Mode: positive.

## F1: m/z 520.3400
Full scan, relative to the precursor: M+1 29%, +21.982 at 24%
(60.082, 1)
(86.097, 5) [C5H12N+]
(104.107, 13) [C5H14NO+]
(125.000, 2)
(184.073, 100) [C5H15NO4P+]
(502.329, 1)
Interpretation: [M+H]+ of LPC 18:2, C26H50NO7P (rule-based lipid annotation). The chain is known only by its carbons and double bonds. It comes off at 8.0 min. Collision energy 30.

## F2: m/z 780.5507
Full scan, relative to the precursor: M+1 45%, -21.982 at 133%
(57.071, 3)
(62.061, 2)
(67.055, 3)
(69.071, 2)
(71.074, 2)
(71.086, 3)
(81.070, 6) [C6H9+]
(83.086, 3)
(85.102, 2)
(86.097, 29) [C5H12N+]
(95.086, 7) [C7H11+]
(109.102, 4)
(118.123, 8) [C6H16NO+]
(123.117, 3)
(146.982, 100) [C2H5NaO4P+]
(184.073, 23)
(188.008, 5) [C4H8NNaO4P+]
(239.237, 2)
(437.204, 2)
(465.238, 6) [C23H39NaO6P+]
(575.503, 20)
(597.485, 25) [C37H66NaO4+]
Interpretation: C42H80NNaO8P+; most likely C42H80NO8P as [M+Na]+. No structure assigned. Class: Glycerophospholipids. It comes off at 8.0 min. Collision energy 30.

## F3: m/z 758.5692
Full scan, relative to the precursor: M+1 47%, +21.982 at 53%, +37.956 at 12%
(60.082, 1)
(86.097, 6) [C5H12N+]
(125.000, 2)
(184.073, 100) [C5H15NO4P+]
Interpretation: Lipid PC 34:2 (C42H80NO8P, [M+H]+); chains and positions are not fixed. It comes off at 8.0 min. Collision energy 30.

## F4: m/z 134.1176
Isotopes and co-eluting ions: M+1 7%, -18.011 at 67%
(57.007, 2)
(59.925, 2)
(83.995, 2)
(86.097, 100) [C5H12N+ (CH4O2 lost)]
(116.107, 6) [C6H14NO+ (H2O lost)]
(117.115, 2)
(118.939, 2)
(127.970, 2)
(134.118, 51) [C6H16NO2+ (precursor)]
Interpretation: Composition C6H16NO2+; not identified further. Class: Organonitrogen compounds. It comes off at 8.0 min. Collision energy 30.

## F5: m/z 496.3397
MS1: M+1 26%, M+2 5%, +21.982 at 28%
(60.082, 2)
(86.097, 8) [C5H12N+]
(104.107, 61) [C5H14NO+]
(125.000, 2)
(184.073, 100) [C5H15NO4P+]
(258.110, 2)
(313.274, 4)
(419.255, 1)
(478.329, 6) [C24H49NO6P+ (H2O lost)]
(496.340, 2) [C24H51NO7P+ (precursor)]
Interpretation: Lipid: LPC 16:0 (C24H50NO7P, [M+H]+). Branching and the place of the chain on the backbone are not determined. It comes off at 8.0 min. Collision energy 30.

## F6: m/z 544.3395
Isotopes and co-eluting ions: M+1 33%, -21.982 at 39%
(60.082, 3)
(86.097, 11) [C5H12N+]
(104.108, 63) [C5H14NO+]
(125.000, 4)
(181.026, 1)
(184.074, 100) [C5H15NO4P+]
(258.110, 1)
(485.264, 1)
(526.330, 3)
Interpretation: Lipid: LPC 20:4 (C28H50NO7P, [M+H]+). It comes off at 8.1 min. Collision energy 30.

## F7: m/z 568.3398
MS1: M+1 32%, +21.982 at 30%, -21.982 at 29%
(60.082, 1)
(86.097, 6) [C5H12N+]
(104.107, 4) [C5H14NO+]
(125.000, 2)
(146.982, 1)
(184.074, 100) [C5H15NO4P+]
Interpretation: [M+H]+ of LPC 22:6, C30H50NO7P (rule-based lipid annotation). Double-bond position and branching are not determined. It comes off at 8.0 min. Collision energy 30.

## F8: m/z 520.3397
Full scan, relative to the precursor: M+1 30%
(60.081, 1)
(86.097, 6) [C5H12N+]
(104.107, 22) [C5H14NO+]
(125.000, 2)
(184.073, 100) [C5H15NO4P+]
(337.273, 1)
(502.329, 2)
Interpretation: [M+H]+ of LPC 18:2, C26H50NO7P (rule-based lipid annotation). It comes off at 8.1 min. Collision energy 30.

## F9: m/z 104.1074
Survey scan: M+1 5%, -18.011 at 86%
(58.066, 5) [C3H8N+ (C2H6O lost)]
(59.074, 1)
(60.082, 39) [C3H10N+ (C2H4O lost)]
(104.107, 100) [C5H14NO+ (precursor)]
Interpretation: Composition C5H14NO+; not identified further. Class: Organonitrogen compounds. May be an in-source fragment. It comes off at 8.0 min. Collision energy 30.

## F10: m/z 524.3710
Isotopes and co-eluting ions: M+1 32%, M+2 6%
(60.081, 2)
(86.097, 8) [C5H12N+]
(104.107, 61) [C5H14NO+]
(125.000, 2)
(184.073, 100) [C5H15NO4P+]
(258.110, 2)
(341.305, 3)
(447.286, 1)
(506.360, 6) [C26H53NO6P+ (H2O lost)]
(524.371, 2) [C26H55NO7P+ (precursor)]
Interpretation: LPC 18:0, C26H54NO7P, [M+H]+; lysophosphatidylcholine by its class-specific fragments. Branching and the place of the chain on the backbone are not determined. It comes off at 8.1 min. Collision energy 30.

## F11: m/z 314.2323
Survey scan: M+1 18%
(60.081, 12) [C3H10N+]
(69.071, 2)
(80.948, 2)
(81.070, 2)
(85.029, 100) [C4H5O2+]
(95.086, 1)
(97.065, 1)
(103.039, 1)
(109.102, 2)
(111.117, 2)
(135.117, 6) [C10H15+]
(144.102, 3)
(153.127, 14) [C10H17O+]
(255.159, 12) [C14H23O4+ (C3H9N lost)]
(314.232, 29) [C17H32NO4+ (precursor)]
Interpretation: C17H32NO4, seen as [M]+: CAR 10:1. The chain is known only by its carbons and double bonds. Compound class: acylcarnitine. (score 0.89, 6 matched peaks). It comes off at 8.1 min. Collision energy 30.

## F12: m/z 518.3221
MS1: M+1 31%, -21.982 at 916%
(57.071, 3) [C4H9+]
(60.082, 2) [C3H10N+]
(71.074, 1)
(71.086, 3) [C5H11+]
(81.071, 2) [C6H9+]
(83.086, 2) [C6H11+]
(85.102, 2) [C6H13+]
(86.097, 27) [C5H12N+]
(95.086, 3) [C7H11+]
(97.102, 1) [C7H13+]
(104.107, 52) [C5H14NO+]
(109.102, 2) [C8H13+]
(146.982, 100) [C2H5NaO4P+]
(184.073, 53)
(188.008, 5)
(239.237, 2)
(257.248, 2)
(313.274, 68) [C19H37O3+]
(335.256, 2)
(415.221, 2)
(459.248, 68) [C21H41NaO7P+ (C3H9N lost)]
(518.321, 2) [C24H50NNaO7P+ (precursor)]
Interpretation: Lipid LPC 16:0 (C24H50NO7P, [M+Na]+), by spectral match. Branching and the place of the chain on the backbone are not determined. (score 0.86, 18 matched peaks). It comes off at 8.0 min. Collision energy 30.

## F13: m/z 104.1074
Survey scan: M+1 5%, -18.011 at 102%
(58.066, 5) [C3H8N+ dimethyliminium]
(59.074, 1)
(60.082, 37) [C3H10N+ protonated trimethylamine]
(104.107, 100) [C5H14NO+ (precursor)]
Interpretation: Best structure, with high confidence: Choline, C[N+](C)(C)CCO (C5H14NO, [M]+). It comes off at 8.0 min. Collision energy 30.
Candidates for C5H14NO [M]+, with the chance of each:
- Choline, C[N+](C)(C)CCO 0.93
- not listed 0.07

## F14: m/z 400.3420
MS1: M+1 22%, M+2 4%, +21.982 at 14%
(57.071, 1)
(60.082, 12) [C3H10N+]
(71.086, 1)
(83.086, 1)
(85.029, 100) [C4H5O2+]
(95.086, 2)
(109.102, 1)
(144.102, 3)
(239.237, 4)
(341.269, 8) [C20H37O4+ (C3H9N lost)]
(400.342, 29) [C23H46NO4+ (precursor)]
Interpretation: Composition C23H46NO4+; not identified further. Class: Fatty Acyls. It comes off at 8.0 min. Collision energy 30.

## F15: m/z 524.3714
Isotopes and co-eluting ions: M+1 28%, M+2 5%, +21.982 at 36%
(60.082, 2)
(86.097, 7) [C5H12N+]
(104.107, 33) [C5H14NO+]
(125.000, 2)
(184.073, 100) [C5H15NO4P+]
(341.305, 2)
(506.361, 3)
Interpretation: Fragments are those of a lysophosphatidylcholine. Mass fits LPC 18:0, C26H54NO7P, as [M+H]+. The spectrum gives chain length, not branching or attachment site. It comes off at 8.0 min. Collision energy 30.

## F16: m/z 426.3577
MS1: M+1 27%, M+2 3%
(57.071, 1)
(60.082, 13) [C3H10N+]
(69.071, 1)
(71.086, 1)
(81.071, 1)
(83.086, 1)
(85.029, 100) [C4H5O2+]
(95.086, 1)
(97.102, 1)
(109.102, 1)
(121.101, 1)
(135.117, 2)
(144.102, 4) [C7H14NO2+]
(149.132, 1)
(157.050, 1)
(247.242, 1)
(265.253, 2)
(269.175, 1)
(283.191, 1)
(367.284, 3)
(426.358, 31) [C25H48NO4+ (precursor)]
Interpretation: Composition C25H48NO4+; not identified further. Class: Fatty Acyls. It comes off at 8.0 min. Collision energy 30.

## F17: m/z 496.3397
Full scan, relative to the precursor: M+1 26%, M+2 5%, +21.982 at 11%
(60.081, 1)
(86.097, 6) [C5H12N+]
(104.107, 20) [C5H14NO+]
(125.000, 2)
(184.073, 100) [C5H15NO4P+]
(313.274, 2)
(478.329, 2)
Interpretation: Level 3: LPC 16:0 | C24H50NO7P | [M+H]+. Branching and the place of the chain on the backbone are not determined. It comes off at 8.0 min. Collision energy 30.

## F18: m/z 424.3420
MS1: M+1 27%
(55.055, 3)
(57.034, 1)
(57.071, 1)
(60.082, 16) [C3H10N+]
(69.071, 7) [C5H9+]
(81.071, 2)
(83.086, 6) [C6H11+]
(85.029, 100) [C4H5O2+]
(95.086, 3)
(97.102, 5) [C7H13+]
(109.102, 2)
(111.117, 2)
(121.101, 1)
(123.117, 1)
(133.101, 1)
(144.102, 5) [C7H14NO2+]
(147.117, 1)
(161.133, 1)
(175.148, 1)
(245.227, 1)
(263.237, 1)
(424.342, 27) [C25H46NO4+ (precursor)]
Interpretation: Composition C25H46NO4+; not identified further. Class: Fatty Acyls. It comes off at 8.0 min. Collision energy 30.

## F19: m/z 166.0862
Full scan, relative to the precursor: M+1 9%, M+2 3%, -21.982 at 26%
(103.055, 2) [C8H7+ (CH5NO2 lost)]
(107.050, 1) [C7H7O+ (C2H5NO lost)]
(120.020, 1)
(120.081, 100) [C8H10N+ (CH2O2 lost)]
(124.087, 2)
(125.025, 2)
(131.049, 4) [C9H7O+ (H2O + NH3 lost)]
(142.035, 2)
(143.036, 7)
(149.060, 2) [C9H9O2+ (NH3 lost)]
(166.086, 14) [C9H12NO2+ (precursor)]
Interpretation: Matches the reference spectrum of Phenylalanine. Formula C9H11NO2, ion [M+H]+, structure NC(Cc1ccccc1)C(=O)O. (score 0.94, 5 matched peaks). It comes off at 8.0 min. Collision energy 30.

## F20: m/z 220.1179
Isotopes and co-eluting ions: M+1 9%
(57.071, 2) [C4H9+]
(59.050, 2) [C3H7O+]
(69.071, 3) [C5H9+]
(72.045, 10) [C3H6NO+]
(85.065, 6) [C5H9O+]
(87.081, 3) [C5H11O+]
(90.056, 100) [C3H8NO2+]
(95.050, 3) [C6H7O+]
(98.024, 8) [C4H4NO2+]
(100.040, 3) [C4H6NO2+]
(103.076, 10) [C5H11O2+ (piece *C(O)C(C)(C)CO)]
(113.060, 2) [C6H9O2+]
(116.035, 18) [C4H6NO3+ (piece *C(=O)NCCC(=O)O)]
(124.076, 10) [C7H10NO+ (C2H8O4 lost)]
(142.086, 8) [C7H12NO2+ (C2H6O3 lost)]
(156.102, 2) [C8H14NO2+ (CH2O2 + H2O lost)]
(160.097, 3) [C7H14NO3+ (piece *CNC(=O)C(O)C(C)(C)CO)]
(166.086, 4) [C9H12NO2+ (3 H2O lost)]
(174.113, 3) [C8H16NO3+ (CH2O2 lost)]
(184.097, 30) [C9H14NO3+ (2 H2O lost)]
(202.107, 39) [C9H16NO4+ (H2O lost)]
(220.118, 25) [C9H18NO5+ (precursor)]
Interpretation: Putatively pantothenic acid (C9H17NO5, [M+H]+): CC(C)(CO)C(O)C(=O)NCCC(=O)O No standard was run, so an isomer is possible. It comes off at 8.0 min. Collision energy 30.

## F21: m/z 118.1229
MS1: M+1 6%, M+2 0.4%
(57.071, 34) [C4H9+ (C2H7NO lost)]
(58.066, 11) [C3H8N+ (C3H8O lost)]
(59.074, 15)
(62.061, 100) [C2H8NO+ (C4H8 lost)]
(100.089, 6)
(100.961, 7)
(105.053, 7)
(108.878, 6)
(118.123, 20) [C6H16NO+ (precursor)]
Interpretation: C6H16NO+; most likely C6H15NO as [M+H]+. No structure assigned. It comes off at 7.9 min. Collision energy 30.
Candidates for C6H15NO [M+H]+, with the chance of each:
- 2-(butan-2-ylamino)ethanol, CCC(C)NCCO 0.36
- not listed 0.64

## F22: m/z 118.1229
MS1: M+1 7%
(53.914, 6)
(57.071, 33) [C4H9+ (C2H7NO lost)]
(58.066, 43) [C3H8N+ (C3H8O lost)]
(59.074, 55)
(62.061, 100) [C2H8NO+ (C4H8 lost)]
(72.082, 10) [C4H10N+ (C2H6O lost)]
(78.047, 7)
(100.113, 9) [C6H14N+ (H2O lost)]
(100.902, 6)
(118.123, 43) [C6H16NO+ (precursor)]
Interpretation: C6H16NO+; most likely C6H15NO as [M+H]+. No structure assigned. It comes off at 8.0 min. Collision energy 30.
Candidates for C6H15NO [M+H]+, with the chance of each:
- 2-(butan-2-ylamino)ethanol, CCC(C)NCCO 0.36
- not listed 0.64

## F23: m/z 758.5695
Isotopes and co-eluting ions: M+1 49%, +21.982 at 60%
(60.082, 1)
(86.097, 6) [C5H12N+]
(125.000, 2)
(184.074, 100) [C5H15NO4P+]
Interpretation: Lipid PC 34:2 (C42H80NO8P, [M+H]+); chains and positions are not fixed. It comes off at 8.0 min. Collision energy 30.

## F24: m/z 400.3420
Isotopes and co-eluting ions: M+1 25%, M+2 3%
(60.082, 11) [C3H10N+]
(85.029, 100) [C4H5O2+]
(95.086, 1)
(144.102, 4)
(239.237, 4)
(341.269, 8) [C20H37O4+ (C3H9N lost)]
(400.342, 30) [C23H46NO4+ (precursor)]
Interpretation: Composition C23H46NO4+; not identified further. Class: Fatty Acyls. It comes off at 8.0 min. Collision energy 30.

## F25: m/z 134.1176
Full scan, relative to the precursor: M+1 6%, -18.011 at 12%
(50.061, 2)
(74.932, 2)
(86.097, 100) [C5H12N+ (CH4O2 lost)]
(116.107, 3)
(134.118, 51) [C6H16NO2+ (precursor)]
Interpretation: Composition C6H16NO2+; not identified further. It comes off at 7.9 min. Collision energy 30.

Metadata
Organism: Mus musculus
MS platform: Thermo Q Exactive HF-X Orbitrap
Method: HILIC positive mode
Material: Liver
Treatment: fasting 18 h
Extract: acetonitrile/methanol/water 4/4/2
Genotype: hepatic Pptc7 knockout
This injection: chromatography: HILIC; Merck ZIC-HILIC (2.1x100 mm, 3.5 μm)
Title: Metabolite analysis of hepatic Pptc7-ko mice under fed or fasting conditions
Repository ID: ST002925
